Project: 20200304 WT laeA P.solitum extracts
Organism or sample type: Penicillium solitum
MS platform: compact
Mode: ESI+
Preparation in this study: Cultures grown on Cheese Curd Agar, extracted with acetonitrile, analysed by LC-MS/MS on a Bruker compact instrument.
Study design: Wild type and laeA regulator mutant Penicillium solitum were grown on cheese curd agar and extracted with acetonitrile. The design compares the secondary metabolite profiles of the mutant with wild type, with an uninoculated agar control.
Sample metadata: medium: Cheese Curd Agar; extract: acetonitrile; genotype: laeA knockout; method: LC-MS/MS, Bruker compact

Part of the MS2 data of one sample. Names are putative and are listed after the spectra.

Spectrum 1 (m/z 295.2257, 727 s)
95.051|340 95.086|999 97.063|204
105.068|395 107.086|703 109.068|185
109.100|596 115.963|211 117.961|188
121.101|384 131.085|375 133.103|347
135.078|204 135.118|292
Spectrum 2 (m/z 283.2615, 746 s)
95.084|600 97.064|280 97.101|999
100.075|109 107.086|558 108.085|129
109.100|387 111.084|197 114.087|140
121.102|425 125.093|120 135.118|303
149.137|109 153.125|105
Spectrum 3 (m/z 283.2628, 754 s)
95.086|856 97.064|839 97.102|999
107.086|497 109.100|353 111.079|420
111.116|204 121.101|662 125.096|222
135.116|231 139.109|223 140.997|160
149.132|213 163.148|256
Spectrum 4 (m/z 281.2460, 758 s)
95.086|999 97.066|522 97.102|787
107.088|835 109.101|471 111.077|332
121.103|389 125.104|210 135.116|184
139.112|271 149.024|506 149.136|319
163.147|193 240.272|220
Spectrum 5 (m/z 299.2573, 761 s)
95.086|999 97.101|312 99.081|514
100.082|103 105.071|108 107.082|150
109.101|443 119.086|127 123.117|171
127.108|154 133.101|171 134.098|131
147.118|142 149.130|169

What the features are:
1 (295.2257): Composition C18H31O3+; not identified further.
Peaks: 135.118 C10H15+ (loss of C8H16O3) | 133.103 C10H13+ (loss of C8H18O3) | 131.085 C10H11+ (loss of C8H20O3) | 121.101 C9H13+ (loss of C9H18O3) | 109.100 C8H13+ (loss of C10H18O3) | 107.086 C8H11+ (loss of C10H20O3) | 105.068 C8H9+ (loss of C10H22O3) | 97.063 C6H9O+ (loss of C12H22O2) | 95.086 C7H11+ | 95.051 C6H7O+
2 (283.2615): Composition C18H35O2+; not identified further.
Peaks: 135.118 C10H15+ (loss of C8H20O2) | 121.102 C9H13+ (loss of C9H22O2) | 109.100 C8H13+ (loss of C10H22O2) | 107.086 C8H11+ (loss of C10H24O2) | 97.101 C7H13+ (loss of C11H22O2) | 97.064 C6H9O+ (loss of C12H26O) | 95.084 C7H11+ (loss of C11H24O2)
3 (283.2628): Composition C18H35O2+; not identified further.
Peaks: 149.132 C11H17+ (loss of C7H18O2) | 135.116 C10H15+ (loss of C8H20O2) | 125.096 C8H13O+ (loss of C10H22O) | 121.101 C9H13+ (loss of C9H22O2) | 111.116 C8H15+ (loss of C10H20O2) | 111.079 C7H11O+ (loss of C11H24O) | 109.100 C8H13+ (loss of C10H22O2) | 107.086 C8H11+ (loss of C10H24O2) | 97.102 C7H13+ (loss of C11H22O2) | 97.064 C6H9O+ (loss of C12H26O) | 95.086 C7H11+ (loss of C11H24O2)
4 (281.2460): Composition C18H33O2+; not identified further.
Peaks: 163.147 C12H19+ (loss of C6H14O2) | 139.112 C9H15O+ (loss of C9H18O) | 135.116 C10H15+ (loss of C8H18O2) | 121.103 C9H13+ (loss of C9H20O2) | 109.101 C8H13+ (loss of C10H20O2) | 97.102 C7H13+ (loss of C11H20O2) | 97.066 C6H9O+ (loss of C12H24O) | 95.086 C7H11+ (loss of C11H22O2)
5 (299.2573): C18H35O3+; most likely C18H34O3 as [M+H]+. No structure assigned.
Peaks: 147.118 C11H15+ (loss of C7H20O3) | 133.101 C10H13+ (loss of C8H22O3) | 123.117 C9H15+ (loss of C9H20O3) | 119.086 C9H11+ (loss of C9H24O3) | 109.101 C8H13+ (loss of C10H22O3) | 105.071 C8H9+ (loss of C10H26O3) | 99.081 C6H11O+ | 97.101 C7H13+ | 95.086 C7H11+
Structure candidates for C18H34O3 [M+H]+, most likely first: FA 18:1+1O, CCCCCCCCC1OC1CCCCCCCC(=O)O (16%) | 13-oxo-octadecanoic acid, CCCCCC(=O)CCCCCCCCCCCC(=O)O (4%) | none of these (80%)
